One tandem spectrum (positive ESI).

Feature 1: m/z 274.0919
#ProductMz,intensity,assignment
121.0282,100,C7H5O2+
274.0926,57,precursor
88.0756,51,
70.0650,47,
167.0338,37,C8H7O4+
106.0863,27,
197.0445,23,C9H9O5+ (C2H7NO2 lost)
96.0448,22,
231.9144,20,
256.2627,20,
179.0355,17,
150.0555,17,C8H8NO2+
60.0446,17,
57.0701,16,C4H9+
ID: The ion is C11H16NO7+. Likely class: Carboxylic acids and derivatives. It comes off at 6.1 min.

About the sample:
Acquired on: Q Exactive
Run type: blank
Project: BAAT knockout mouse metabolome
Accession: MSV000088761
